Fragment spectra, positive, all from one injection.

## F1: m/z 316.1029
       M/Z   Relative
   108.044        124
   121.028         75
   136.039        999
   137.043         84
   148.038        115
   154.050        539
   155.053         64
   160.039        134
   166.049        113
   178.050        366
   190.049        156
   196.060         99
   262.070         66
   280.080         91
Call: C13H18NO8+; most likely C13H17NO8 as [M+H]+. No structure assigned. Observed at 34 s.
Assigned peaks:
- 108.044 C6H6NO+
- 121.028 C7H5O2+
- 136.039 C7H6NO2+
- 148.038 C8H6NO2+
- 154.050 C7H8NO3+
- 160.039 C9H6NO2+
- 166.049 C8H8NO3+
- 178.050 C9H8NO3+
- 190.049 C10H8NO3+
- 196.060 C9H10NO4+
- 262.070 C13H12NO5+
- 280.080 C13H14NO6+
Possible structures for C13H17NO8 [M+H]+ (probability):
- 0.18 O=C(O)c1cc(NC2OC(CO)C(O)C(O)C2O)ccc1O
- 0.04 O=C(O)c1cccc(O)c1NC1OC(CO)C(O)C(O)C1O (in silico)
- 0.78 something else

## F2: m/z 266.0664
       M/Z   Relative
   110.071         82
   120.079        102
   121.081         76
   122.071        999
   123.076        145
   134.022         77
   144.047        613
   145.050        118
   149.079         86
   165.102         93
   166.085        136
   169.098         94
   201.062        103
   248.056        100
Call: Unassigned. Observed at 38 s.

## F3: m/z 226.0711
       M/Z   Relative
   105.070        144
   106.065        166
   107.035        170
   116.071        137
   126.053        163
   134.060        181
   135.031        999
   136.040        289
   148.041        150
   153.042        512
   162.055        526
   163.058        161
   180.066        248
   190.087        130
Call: C10H12NO5+; most likely C10H11NO5 as [M+H]+. No structure assigned. Observed at 46 s.
Assigned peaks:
- 105.070 C8H9+
- 106.065 C7H8N+
- 107.035 C6H5NO+•
- 134.060 C8H8NO+
- 135.031 C7H5NO2+•
- 136.040 C7H6NO2+
- 153.042 C7H7NO3+•
- 162.055 C9H8NO2+
- 180.066 C9H10NO3+
Possible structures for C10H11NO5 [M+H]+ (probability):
- 0.46 CC(Nc1cc(C(=O)O)ccc1O)C(=O)O
- 0.38 CC(Nc1c(O)cccc1C(=O)O)C(=O)O
- 0.16 something else

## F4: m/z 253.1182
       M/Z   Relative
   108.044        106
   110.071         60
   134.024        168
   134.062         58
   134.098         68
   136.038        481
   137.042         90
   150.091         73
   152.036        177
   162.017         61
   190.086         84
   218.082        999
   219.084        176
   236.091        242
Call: C12H17N2O4+; most likely C12H16N2O4 as [M+H]+. No structure assigned. Likely class: Benzene and substituted derivatives. Observed at 47 s.
Assigned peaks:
- 108.044 C6H6NO+
- 134.024 C7H4NO2+
- 136.038 C7H6NO2+
- 150.091 C9H12NO+
- 190.086 C11H12NO2+
- 218.082 C12H12NO3+
- 236.091 C12H14NO4+
Possible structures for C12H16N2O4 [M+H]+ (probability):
- 0.50 5-(5-aminopentanoylamino)-2-hydroxybenzoic acid, NCCCCC(=O)Nc1ccc(O)c(C(=O)O)c1
- 0.04 5-(4-aminopentanoylamino)-2-hydroxybenzoic acid, CC(N)CCC(=O)Nc1ccc(O)c(C(=O)O)c1
- 0.46 something else

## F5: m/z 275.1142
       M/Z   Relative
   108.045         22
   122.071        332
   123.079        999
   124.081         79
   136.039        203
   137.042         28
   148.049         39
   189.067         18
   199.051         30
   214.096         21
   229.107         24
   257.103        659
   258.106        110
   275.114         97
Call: C13H15N4O3+; most likely C13H14N4O3 as [M+H]+. No structure assigned. Likely class: Benzene and substituted derivatives. Observed at 48 s.
Assigned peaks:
- 122.071 C6H8N3+
- 123.079 C6H9N3+•
- 136.039 C7H6NO2+
- 257.103 C13H13N4O2+
- 275.114 precursor

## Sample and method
Organism: Homo sapiens
Mass spectrometer: maXis
Study design: MS/MS data were collected from human stool samples in a time course study.
This injection: material: stool; method: maXis instrument, MS/MS
Data set: Human Stool Study from Human Stool
